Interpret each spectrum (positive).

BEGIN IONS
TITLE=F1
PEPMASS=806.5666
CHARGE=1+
146.9817 91
184.0728 999
185.0763 49
623.5008 74
624.5002 45
627.5320 35
747.4923 76 C43H72O8P+ (loss of C3H9N)
748.4946 58
751.5153 35
806.5674 158 precursor
END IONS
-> Ion C46H81NO8P+, likely [M+H]+ of C46H80NO8P; structure open. Likely class: Glycerophospholipids. (p = 0.94). Retention 8.6 min.

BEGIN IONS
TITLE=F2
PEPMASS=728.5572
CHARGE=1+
184.0731 999
307.2992 96 C21H39O+
337.2712 845
338.2736 173
339.2870 811 C21H39O3+
340.2932 182
361.2763 128 C26H35N+•
362.2752 74
364.2599 52 C18H39NO4P+
390.2733 185
392.2896 216 C24H40O4+•
587.5369 78 C39H71O3+ (loss of C2H8NO4P)
588.5388 68
589.5501 74
END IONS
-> Composition C41H79NO7P+; not identified further. Likely class: Glycerophospholipids. (p = 1.00). Retention 8.8 min.

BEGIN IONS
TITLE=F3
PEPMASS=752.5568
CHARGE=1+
184.0728 268
203.1789 121 C15H23+
269.2246 70 C20H29+
294.3167 54
307.2976 89 C21H39O+
361.2719 999 C23H37O3+
362.2753 267
363.2831 98
389.3021 87
392.2903 275 C20H43NO4P+
393.2935 66
611.5380 100 C41H71O3+ (loss of C2H8NO4P)
612.5406 56
613.5541 97 C41H73O3+ (loss of C2H6NO4P)
END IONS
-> Composition C43H79NO7P+; not identified further. Likely class: Glycerophospholipids. (p = 1.00). Retention 9.0 min.

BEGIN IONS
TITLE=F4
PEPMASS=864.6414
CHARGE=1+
137.0935 61
184.0730 999
185.0731 163
225.1758 59
264.2659 126
322.1199 59 C16H21NO4P+
339.2897 61 C21H39O3+
493.2263 61
520.5096 135
601.5092 61
603.5308 103 C39H71O4+
605.5367 130 C38H71NO4+•
803.5604 212
807.5184 71
END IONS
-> Level 3: PC 42:5 | C50H90NO8P | [M+H]+. Retention 9.7 min.

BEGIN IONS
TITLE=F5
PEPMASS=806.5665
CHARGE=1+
146.9806 117
184.0724 999
185.0752 55
623.5009 79
624.5027 47
625.5101 31
627.5269 30
747.4909 81 C43H72O8P+ (loss of C3H9N)
748.4954 46
749.5063 32
751.5232 61 C43H76O8P+ (loss of C3H5N)
806.5657 147 precursor
END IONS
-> Ion C46H81NO8P+, likely [M+H]+ of C46H80NO8P; structure open. Likely class: Glycerophospholipids. (p = 0.95). Retention 8.6 min.

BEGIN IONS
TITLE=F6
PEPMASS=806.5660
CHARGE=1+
146.9811 397
184.0723 999
185.0756 76
601.5170 116 C39H69O4+
605.5505 72 C39H73O4+
623.4993 355
624.5019 156
625.5120 158
627.5304 130 C41H71O4+ (loss of C5H10NO4P)
747.4918 432 C43H72O8P+ (loss of C3H9N)
748.4951 128
749.5062 212 C43H74O8P+ (loss of C3H7N)
751.5222 158 C43H76O8P+ (loss of C3H5N)
806.5645 741 precursor
END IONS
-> Ion C46H81NO8P+, likely [M+H]+ of C46H80NO8P; structure open. Likely class: Glycerophospholipids. (p = 0.91). Retention 9.1 min.

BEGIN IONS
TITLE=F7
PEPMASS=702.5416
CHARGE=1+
184.0726 999
185.0757 44
279.2651 36
337.2713 115
339.2890 290 C21H39O3+
340.2900 53
364.2602 69 C18H39NO4P+
563.5356 67
END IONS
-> Composition C39H77NO7P+; not identified further. Likely class: Glycerophospholipids. (p = 0.96). Retention 9.2 min.

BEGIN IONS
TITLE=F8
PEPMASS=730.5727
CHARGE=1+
184.0729 999
337.2727 108 C21H37O3+
338.2741 35
339.2880 219 C21H39O3+
340.2908 49
392.2906 37
END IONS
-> Composition C41H81NO7P+; not identified further. Likely class: Glycerophospholipids. (p = 0.91). Retention 9.6 min.

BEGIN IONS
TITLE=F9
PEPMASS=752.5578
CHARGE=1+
119.0856 50 C9H11+
184.0719 332
185.0771 112
203.1780 104 C15H23+
269.2236 61
307.2977 126 C21H39O+
361.2719 999 C23H37O3+
362.2748 241
363.2864 60
389.3016 75
392.2895 246 C24H40O4+•
611.5366 118 C41H71O3+ (loss of C2H8NO4P)
612.5447 75 C37H75NO3P+ (loss of C6H4O4)
613.5524 121 C41H73O3+ (loss of C2H6NO4P)
END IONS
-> Composition C43H79NO7P+; not identified further. Likely class: Glycerophospholipids. (p = 0.99). Retention 8.5 min.

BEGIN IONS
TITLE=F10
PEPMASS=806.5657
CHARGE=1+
146.9820 65
184.0725 999
185.0759 68
623.5013 49
747.4922 49 C43H72O8P+ (loss of C3H9N)
748.4951 32
806.5656 117 precursor
END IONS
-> Ion C46H81NO8P+, likely [M+H]+ of C46H80NO8P; structure open. Likely class: Glycerophospholipids. (p = 0.93). Retention 8.5 min.

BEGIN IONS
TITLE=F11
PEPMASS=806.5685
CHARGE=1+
146.9817 125
184.0731 999
185.0748 57
361.2754 47
387.2906 35
601.5156 42 C39H69O4+
623.5005 90
625.5156 54
627.5286 36
747.4913 105 C43H72O8P+ (loss of C3H9N)
748.4956 37
749.5046 77
751.5214 54
806.5652 153 precursor
END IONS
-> Ion C46H81NO8P+, likely [M+H]+ of C46H80NO8P; structure open. Likely class: Glycerophospholipids. (p = 0.93). Retention 9.4 min.

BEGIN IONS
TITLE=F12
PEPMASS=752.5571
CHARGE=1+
184.0729 379
203.1785 87 C15H23+
269.2258 45 C20H29+
294.3173 56
307.2978 116 C21H39O+
337.2730 47 C21H37O3+
361.2720 999 C23H37O3+
362.2765 230
363.2867 99
389.3032 116 C25H41O3+
392.2909 233 C20H43NO4P+
393.2957 60
611.5383 108 C41H71O3+ (loss of C2H8NO4P)
613.5514 103 C41H73O3+ (loss of C2H6NO4P)
END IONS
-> Composition C43H79NO7P+; not identified further. Likely class: Glycerophospholipids. (p = 0.99). Retention 9.0 min.

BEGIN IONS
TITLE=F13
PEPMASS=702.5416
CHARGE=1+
184.0726 999
266.2826 33
279.2668 50 C19H35O+
337.2736 154 C21H37O3+
339.2879 319 C21H39O3+
340.2910 79
364.2584 58
563.5343 37
END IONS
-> Composition C39H77NO7P+; not identified further. Likely class: Glycerophospholipids. (p = 0.96). Retention 8.6 min.

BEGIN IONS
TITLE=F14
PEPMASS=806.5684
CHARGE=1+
146.9836 47 C4H4O4P+
184.0730 999
185.0770 61
623.5018 36
747.4863 45
748.5017 32
749.5042 32
751.5170 55
803.6755 36
806.5679 122 precursor
END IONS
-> Ion C46H81NO8P+, likely [M+H]+ of C46H80NO8P; structure open. Likely class: Glycerophospholipids. (p = 0.93). Retention 8.4 min.

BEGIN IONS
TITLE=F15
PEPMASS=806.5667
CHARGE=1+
146.9815 141
184.0727 999
185.0764 90
361.2754 67
623.5045 56
624.5052 38
625.5181 77 C41H69O4+ (loss of C5H12NO4P)
627.5329 52 C41H71O4+ (loss of C5H10NO4P)
747.4932 104 C43H72O8P+ (loss of C3H9N)
749.5064 65 C43H74O8P+ (loss of C3H7N)
751.5218 37
802.6671 45
803.6644 36
806.5624 143 precursor
END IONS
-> Ion C46H81NO8P+, likely [M+H]+ of C46H80NO8P; structure open. Likely class: Glycerophospholipids. (p = 0.92). Retention 9.4 min.

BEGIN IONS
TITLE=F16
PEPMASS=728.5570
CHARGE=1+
184.0731 999
263.2365 75 C18H31O+
307.2960 93
337.2731 881 C21H37O3+
338.2754 234
339.2895 785 C21H39O3+
340.2926 253
361.2736 172 C23H37O3+
362.2760 118
390.2755 151 C20H41NO4P+
392.2912 170 C20H43NO4P+
587.5342 83
588.5345 76 C38H70NO3+ (loss of C3H9O4P)
589.5527 132 C39H73O3+ (loss of C2H6NO4P)
END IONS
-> Composition C41H79NO7P+; not identified further. Likely class: Glycerophospholipids. (p = 1.00). Retention 8.8 min.

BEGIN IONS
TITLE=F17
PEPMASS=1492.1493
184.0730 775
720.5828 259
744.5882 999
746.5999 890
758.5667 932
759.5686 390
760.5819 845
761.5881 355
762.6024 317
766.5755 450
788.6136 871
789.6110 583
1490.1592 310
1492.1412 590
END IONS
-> No confident match or formula. Retention 8.9 min.

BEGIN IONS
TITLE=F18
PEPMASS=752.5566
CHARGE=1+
184.0724 300
203.1792 85 C15H23+
269.2246 46 C20H29+
294.3142 52 C20H40N+
307.2993 89 C21H39O+
361.2726 999 C23H37O3+
362.2745 244
363.2866 56
387.2899 41
389.3040 72 C25H41O3+
392.2899 226 C20H43NO4P+
393.2929 45
611.5352 129
613.5529 73 C41H73O3+ (loss of C2H6NO4P)
END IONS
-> Composition C43H79NO7P+; not identified further. Likely class: Glycerophospholipids. (p = 1.00). Retention 8.5 min.

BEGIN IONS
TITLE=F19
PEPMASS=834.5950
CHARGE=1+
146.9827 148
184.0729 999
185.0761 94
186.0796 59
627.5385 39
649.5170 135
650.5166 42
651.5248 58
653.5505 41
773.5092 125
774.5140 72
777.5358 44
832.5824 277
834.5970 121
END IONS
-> Lipid PC 40:6 (C48H84NO8P, [M+H]+); chains and positions are not fixed. (p = 0.93). Retention 9.7 min.

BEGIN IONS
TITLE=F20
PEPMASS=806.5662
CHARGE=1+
146.9821 218
184.0724 999
185.0764 49
601.5181 51 C39H69O4+
605.5499 37
623.4988 194 C34H72O7P+ (loss of C12H9NO)
624.5002 96
625.5161 63
627.5322 91 C41H71O4+ (loss of C5H10NO4P)
747.4927 204 C43H72O8P+ (loss of C3H9N)
748.4933 101
749.5079 78 C43H74O8P+ (loss of C3H7N)
751.5220 94 C43H76O8P+ (loss of C3H5N)
806.5632 342 precursor
END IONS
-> Ion C46H81NO8P+, likely [M+H]+ of C46H80NO8P; structure open. Likely class: Glycerophospholipids. (p = 0.93). Retention 8.5 min.

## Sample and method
Sample origin: Homo sapiens
Mass spectrometer: maXis
Method: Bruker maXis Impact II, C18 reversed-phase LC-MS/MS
Extract: ethyl acetate and methanol
Clinical group: cystic fibrosis
Material: sputum
Study: Longitudinal CF Sputum Samples
Accession: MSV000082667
